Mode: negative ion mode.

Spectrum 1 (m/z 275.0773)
TALL (>30%): 72.9930 [C2HO3-]. MEDIUM (10-30%): 71.0138 [C3H3O2-] / 73.0294 [C3H5O2-] / 83.0502 [C5H7O-] / 97.0659 [C6H9O-] / 151.0766 [C9H11O2-] / 159.0662 [C7H11O4-] / 169.0870 [C9H13O3-] / 213.0769 [C10H13O5- (CH2O3 lost)] / 275.0772 [precursor]. SHORT (<10%): 59.0138 [C2H3O2-] / 71.0500 / 81.0345 [C5H5O-] / 85.0296 [C4H5O2-] / 87.0451 [C4H7O2-] / 95.0501 [C6H7O-] / 99.0088 [C4H3O3-] / 99.0451 [C5H7O2-] / 113.0608 [C6H9O2-] / 129.0195 / 129.0558 / 141.0553 [C7H9O3-] / 141.0923 [C8H13O2-] / 145.0507 / 170.9966 / 195.0667 / 201.0763 [C9H13O5- (C2H2O3 lost)] / 257.0673.
ID: Ion C11H15O8-, likely [M-H]- of C11H16O8; structure open. Energy setting: 27.5.

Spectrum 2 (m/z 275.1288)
TALL (>30%): 105.0346 [C7H5O-] / 203.1440 [C14H19O- (C2O3 lost)] / 247.1337 [C15H19O3- (CO lost)] / 275.1288 [precursor]. MEDIUM (10-30%): 77.0397 [C6H5-] / 265.1446. SHORT (<10%): 59.0138 / 79.9571 / 96.9601 / 106.0373 / 116.9287 / 119.0500 [C8H7O-] / 145.0661 / 150.9474 / 192.9585 / 193.8848 / 204.1474 / 248.1385.
ID: Ion C16H19O4-, likely [M-H]- of C16H20O4; structure open. Energy setting: 27.5.

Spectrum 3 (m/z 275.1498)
TALL (>30%): 59.0137 [C2H3O2-] / 71.0137 [C3H3O2-] / 109.0657 [C7H9O-] / 163.1130 [C11H15O-] / 207.1023 [C12H15O3- (CH8O3 lost)] / 225.1131 [C12H17O4- (CH6O2 lost)]. MEDIUM (10-30%): 81.0347 [C5H5O-] / 83.0501 [C5H7O-] / 97.0297 [C5H5O2-] / 110.0369 [C6H6O2-•] / 116.9281 / 135.0814 [C9H11O-] / 171.1030 [C9H15O3-] / 181.1235 [C11H17O2- (C2H6O4 lost)] / 192.9586 / 199.1338 [C11H19O3- (C2H4O3 lost)] / 243.1232 [C12H19O5- (CH4O lost)] / 275.1500 [precursor]. SHORT (<10%): 72.9931 [C2HO3-] / 79.9572 / 97.0659 [C6H9O-] / 109.1245 / 136.0519.
ID: Ion C13H23O6-, likely [M-H]- of C13H24O6; structure open. Energy setting: 27.5.

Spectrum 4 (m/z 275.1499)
TALL (>30%): 139.1128 [C9H15O-] / 183.1025 [C10H15O3- (C3H8O3 lost)] / 201.1131 [C10H17O4- (C3H6O2 lost)] / 275.1499 [precursor]. SHORT (<10%): 57.0344 [C3H5O-] / 59.0137 / 72.9930 / 73.0292 / 79.9572 / 83.0504 / 111.0816 [C7H11O-] / 137.0972 / 140.1162 / 157.1236 / 169.1244 / 171.1023 / 185.1179 / 195.1393 / 202.1167 / 213.1501 / 231.1246 / 239.1292 [C13H19O4- (2 H2O lost)] / 257.1396 [C13H21O5- (H2O lost)].
ID: Composition C13H23O6-; not identified further. Energy setting: 27.5.

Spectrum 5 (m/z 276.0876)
TALL (>30%): 165.0557 [C9H9O3-] / 276.0876 [precursor]. MEDIUM (10-30%): 66.0349 [C4H4N-] / 123.0089 / 124.0167 [C6H4O3-•] / 209.0455 [C10H9O5- (C4H5N lost)]. SHORT (<10%): 59.0140 / 95.0140 / 95.0502 [C6H7O-] / 97.0658 / 106.0298 [C6H4NO-] / 111.0088 [C5H3O3-] / 121.0660 [C8H9O-] / 137.0244 [C7H5O3-] / 147.0326 / 147.0452 [C9H7O2-] / 150.0320 / 160.0404 / 161.0484 / 166.0590 / 175.0273 / 176.0351 / 179.0227 / 193.0377 / 204.1028 / 214.0877 / 232.0985 / 258.0767.
ID: Ion C14H14NO5-, likely [M-H]- of C14H15NO5; structure open. Energy setting: 27.5.

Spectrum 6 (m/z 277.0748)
TALL (>30%): 96.9600 [HO4S-] / 277.0748 [precursor]. SHORT (<10%): 79.9573 / 177.0556.
ID: Ion C11H17O6S-, likely [M-H]- of C11H18O6S; structure open. Energy setting: 27.5.

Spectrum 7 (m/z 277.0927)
TALL (>30%): 59.0138 [C2H3O2-] / 71.0138 [C3H3O2-] / 72.9931 [C2HO3-] / 73.0295 [C3H5O2-] / 85.0294 [C4H5O2-] / 99.0087 [C4H3O3-] / 101.0244 [C4H5O3-] / 113.0245 [C5H5O3-] / 115.0401 [C5H7O3-] / 117.0193 [C4H5O4-] / 129.0194 [C5H5O4-] / 217.0713 [C9H13O6- (C2H4O2 lost)] / 259.0832 [C11H15O7- (H2O lost)] / 277.0947 [precursor]. MEDIUM (10-30%): 55.0187 [C3H3O-] / 57.0344 [C3H5O-] / 78.9590 / 83.0139 [C4H3O2-] / 83.0501 [C5H7O-] / 87.0086 [C3H3O3-] / 89.0244 [C3H5O3-] / 96.9697 / 147.0299 [C5H7O5-] / 159.0662 [C7H11O4-] / 161.0457 [C6H9O5-] / 167.0346 [C8H7O4-]. SHORT (<10%): 152.9174 / 155.0712 [C8H11O3-].
ID: Composition C11H17O8-; not identified further. Energy setting: 27.5.

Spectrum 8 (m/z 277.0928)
TALL (>30%): 72.9931 [C2HO3-] / 99.0088 [C4H3O3-] / 117.0194 [C4H5O4-] / 259.0820 [C11H15O7- (H2O lost)]. MEDIUM (10-30%): 78.9590 / 85.0295 [C4H5O2-] / 96.9696 / 129.0194 [C5H5O4-] / 147.0299 [C5H7O5-] / 277.0928 [precursor]. SHORT (<10%): 55.0188 [C3H3O-] / 57.0343 / 59.0138 [C2H3O2-] / 71.0138 [C3H3O2-] / 73.0292 / 83.0502 [C5H7O-] / 85.0658 / 101.0242 / 111.0451 / 113.0607 / 123.0815 / 135.0817 [C9H11O-] / 141.0553 / 153.0922 [C9H13O2-] / 159.0663 [C7H11O4-] / 185.0818 / 197.0814 [C10H13O4- (CH4O4 lost)] / 241.0715.
ID: Ion C11H17O8-, likely [M-H]- of C11H18O8; structure open. Energy setting: 27.5.

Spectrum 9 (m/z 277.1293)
TALL (>30%): 59.0138 [C2H3O2-]. MEDIUM (10-30%): 235.1185 [C10H19O6- (C2H2O lost)]. SHORT (<10%): 55.0189 / 71.0138 [C3H3O2-] / 73.0295 / 81.0346 / 83.0139 / 85.0295 [C4H5O2-] / 99.0088 / 101.0244 [C4H5O3-] / 111.0089 / 113.0245 / 125.0245 / 131.0716 / 161.0461 / 233.1310 / 277.1295 [precursor].
ID: Ion C12H21O7-, likely [M-H]- of C12H22O7; structure open. Energy setting: 27.5.

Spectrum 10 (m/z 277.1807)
TALL (>30%): 277.1808 [precursor]. SHORT (<10%): 52.0552 / 59.0139 [C2H3O2-] / 61.9882 / 65.0397 [C5H5-] / 83.0501 [C5H7O-] / 106.0423 [C7H6O-•] / 107.0501 [C7H7O-] / 108.0215 [C6H4O2-•] / 109.0295 [C6H5O2-] / 121.0300 [C7H5O2-] / 122.0370 [C7H6O2-•] / 125.8734 / 134.8949 / 152.9178 / 163.0396 [C9H7O3-] / 194.9283 / 194.9553 / 205.1583 / 218.8671 / 233.1897 / 235.1703 [C15H23O2- (C2H2O lost)] / 241.7939.
ID: Composition C17H25O3-; not identified further. Energy setting: 27.5.

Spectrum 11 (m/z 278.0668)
TALL (>30%): 132.0303 [C4H6NO4-]. MEDIUM (10-30%): 88.0404 [C3H6NO2-] / 115.0037 [C4H3O4-] / 119.0502 [C8H7O-]. SHORT (<10%): 71.0138 [C3H3O2-] / 114.0197 / 145.0293 / 163.0400 / 234.0773 / 278.0668 [precursor].
ID: Ion C13H12NO6-, likely [M-H]- of C13H13NO6; structure open. Likely class: Carboxylic acids and derivatives. Energy setting: 27.5.
Possible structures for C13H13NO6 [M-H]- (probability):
- N-Coumaroyl-aspartic acid, O=C(O)CC(NC(=O)C=Cc1ccc(O)cc1)C(=O)O 0.48
- not listed 0.52

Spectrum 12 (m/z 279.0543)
TALL (>30%): 96.9601 [HO4S-] / 279.0541 [precursor]. SHORT (<10%): 73.0294 [C3H5O2-] / 79.9572 / 80.9652 / 95.9523 / 125.0608 [C7H9O2-] / 152.9863 / 181.0176 [C5H9O5S- (C5H6O2 lost)] / 199.0977 / 235.0642 [C9H15O5S- (CO2 lost)] / 261.0426.
ID: Ion C10H15O7S-, likely [M-H]- of C10H16O7S; structure open. Energy setting: 27.5.

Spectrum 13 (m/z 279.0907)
TALL (>30%): 96.9601 [HO4S-] / 279.0905 [precursor]. SHORT (<10%): 79.9572 / 95.9519 / 199.1337 [C11H19O3- (SO3 lost)].
ID: Ion C11H19O6S-, likely [M-H]- of C11H20O6S; structure open. Energy setting: 27.5.

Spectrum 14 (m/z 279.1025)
TALL (>30%): 279.1022 [precursor]. MEDIUM (10-30%): 233.0972 [C17H13O- (CH2O2 lost)] / 251.1288 / 261.0919 [C18H13O2- (H2O lost)]. SHORT (<10%): 59.0137 [C2H3O2-] / 61.9882 / 73.8852 / 102.8977 / 137.9958 / 152.0113 / 167.1443 / 195.1745 / 207.0813 [C15H11O- (C3H4O2 lost)] / 209.0605 [C14H9O2- (C4H6O lost)] / 223.1344 / 231.0810 [C17H11O- (CH4O2 lost)] / 233.0758 / 234.9396 / 238.0633 / 251.1036 / 259.0762 / 262.0956.
ID: Composition C18H15O3-; not identified further. Energy setting: 27.5.

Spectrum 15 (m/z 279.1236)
TALL (>30%): 167.1441 / 223.1337 [C13H19O3- (C2O2 lost)] / 251.1287 [C14H19O4- (CO lost)]. MEDIUM (10-30%): 137.9959 / 279.1237 [precursor]. SHORT (<10%): 110.0010 / 151.0036 / 152.0115 / 165.1283 / 224.1377 / 252.1321.
ID: Ion C15H19O5-, likely [M-H]- of C15H20O5; structure open. Energy setting: 27.5.
Possible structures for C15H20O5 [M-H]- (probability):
- CCCCCCCCCc1c(O)c(=O)c(=O)c(=O)c1=O (in silico) 0.21
- not listed 0.79

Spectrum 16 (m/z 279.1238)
TALL (>30%): 235.1338 [C14H19O3- (CO2 lost)] / 279.1234 [precursor]. MEDIUM (10-30%): 65.0032 [C4HO-] / 261.1491. SHORT (<10%): 59.0137 [C2H3O2-] / 62.0462 / 84.0331 / 93.0252 / 106.0425 / 189.1283 [C13H17O- (C2H2O4 lost)] / 191.1448 [C13H19O- (C2O4 lost)] / 217.1238 [C14H17O2- (CH2O3 lost)] / 217.1592 / 235.1106.
ID: Ion C15H19O5-, likely [M-H]- of C15H20O5; structure open. Energy setting: 27.5.
Possible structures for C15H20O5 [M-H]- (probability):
- CC1=C2CCC(C)C3(O)CCC(=O)OC3(C)C2OC1=O 0.05
- C=C1C(=O)OC2C1CCC(C)C1(CCC(=O)O1)C2(C)O 0.05
- Koningic acid, CC(C)C1CCC2(CO2)C2C(=O)OCC(C(=O)O)=CC12 0.04
- not listed 0.86

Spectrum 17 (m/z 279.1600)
TALL (>30%): 235.1702 [C15H23O2- (CO2 lost)] / 279.1601 [precursor]. MEDIUM (10-30%): 81.0345 [C5H5O-]. SHORT (<10%): 57.0345 / 59.0135 / 61.9880 / 65.0030 / 83.0138 [C4H3O2-] / 96.9600 / 107.0135 / 122.0373 / 123.0089 / 124.0165 / 125.0245 [C6H5O3-] / 134.8947 / 137.9960 / 151.0039 / 153.8685 / 169.1599 / 171.1386 / 193.1595 [C13H21O- (C3H2O3 lost)] / 195.1388 [C12H19O2- (C4H4O2 lost)] / 195.1755 / 219.8449 / 236.1731 / 243.7904 / 251.1655 / 261.1498.
ID: Ion C16H23O4-, likely [M-H]- of C16H24O4; structure open. Likely class: Organooxygen compounds. Energy setting: 27.5.
Possible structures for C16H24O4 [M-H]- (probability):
- 1-(2,4,6-trihydroxyphenyl)decan-1-one, CCCCCCCCCC(=O)c1c(O)cc(O)cc1O 0.47
- not listed 0.53

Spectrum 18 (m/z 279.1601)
TALL (>30%): 123.0088 / 279.1602 [precursor]. MEDIUM (10-30%): 137.0244 [C7H5O3-] / 165.0192 [C8H5O4-]. SHORT (<10%): 59.0137 / 68.9981 / 95.0138 [C5H3O2-] / 96.0218 / 96.9601 / 98.0008 / 109.0297 [C6H5O2-] / 110.0012 / 111.0086 / 124.0175 / 134.8947 / 137.9958 / 151.0040 / 152.0115 / 179.0718 / 193.0874 / 193.1600 / 195.1752 [C13H23O- (C3O3 lost)] / 223.2067 / 236.1416 [C14H20O3-•] / 240.1369 / 251.1384 / 251.1653 [C15H23O3- (CO lost)] / 264.1367 [C15H20O4-•].
ID: Ion C16H23O4-, likely [M-H]- of C16H24O4; structure open. Energy setting: 27.5.
Possible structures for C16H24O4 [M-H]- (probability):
- 2-hydroxy-5-methoxy-3-nonylcyclohexa-2,5-diene-1,4-dione, CCCCCCCCCC1=C(O)C(=O)C=C(OC)C1=O 0.20
- 3-decyl-2,5-dihydroxycyclohexa-2,5-diene-1,4-dione, CCCCCCCCCCC1=C(O)C(=O)C=C(O)C1=O 0.17
- not listed 0.63

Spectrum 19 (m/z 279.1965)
TALL (>30%): 107.0866 [C8H11-] / 171.1027 [C9H15O3-] / 261.1857 [C17H25O2- (H2O lost)] / 279.1962 [precursor]. MEDIUM (10-30%): 137.9958 / 195.1753 [C13H23O- (C4H4O2 lost)] / 251.1651 [C15H23O3- (C2H4 lost)]. SHORT (<10%): 54.0450 / 59.0138 [C2H3O2-] / 61.9880 / 83.0505 / 110.0008 / 123.9020 / 125.0965 / 152.0119 / 163.1495 / 167.1444 / 172.1057 / 185.1178 / 217.1956 [C16H25- (CH2O3 lost)] / 221.1539 / 251.1273 / 262.1895.
ID: Composition C17H27O3-; not identified further. Likely class: Fatty Acyls. Energy setting: 27.5.

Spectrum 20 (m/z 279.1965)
TALL (>30%): 223.2066 [C15H27O- (C2O2 lost)] / 279.1960 [precursor]. MEDIUM (10-30%): 57.0345 [C3H5O-] / 123.0088 / 251.2012 [C16H27O2- (CO lost)]. SHORT (<10%): 59.0137 / 69.0345 / 95.0139 / 98.0371 / 111.0088 / 134.8947 / 137.0244 / 137.9961 / 151.0037 / 165.0187 / 179.0347 / 195.1752 / 207.1753 / 217.1595 / 224.2096 / 225.1853 / 235.1711 / 236.1412 / 243.7903 / 251.1654 [C15H23O3- (C2H4 lost)] / 264.1366 / 264.1642 / 267.1966.
ID: Ion C17H27O3-, likely [M-H]- of C17H28O3; structure open. Energy setting: 27.5.

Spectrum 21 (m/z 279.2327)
TALL (>30%): 279.2328 [precursor]. SHORT (<10%): 57.0343 [C3H5O-] / 59.0138 [C2H3O2-] / 72.0218 / 96.9602 / 98.0374 / 123.0089 / 165.0189 / 235.2068 [C16H27O- (C2H4O lost)] / 251.2377 [C17H31O- (CO lost)] / 253.2172 [C16H29O2- (C2H2 lost)] / 261.2221 [C18H29O- (H2O lost)].
ID: Ion C18H31O2-, likely [M-H]- of C18H32O2; structure open. Likely class: Fatty Acyls. Energy setting: 27.5.

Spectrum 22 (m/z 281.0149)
TALL (>30%): 88.9880 [C2HO4-]. MEDIUM (10-30%): 60.9931 [CHO3-] / 113.0245 [C5H5O3-]. SHORT (<10%): 57.0344 / 59.0138 [C2H3O2-] / 70.0962 / 71.0137 [C3H3O2-] / 73.0293 / 83.0138 / 85.0295 [C4H5O2-] / 87.0087 / 89.0244 / 95.0140 / 99.0087 / 101.0246 / 103.9202 / 111.0089 / 112.9881 / 122.8940 / 124.8918 / 161.0458 / 164.0481 / 176.9045 / 205.0720.
ID: Ion C8H9O11-, likely [M-H]- of C8H10O11; structure open. Energy setting: 27.5.

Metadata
Source given for the study: Ardisia japonica
Acquired on: Q Exactive
Project: Reference metabolome of Ardisia japonica, several tissues, redundant spectra removed
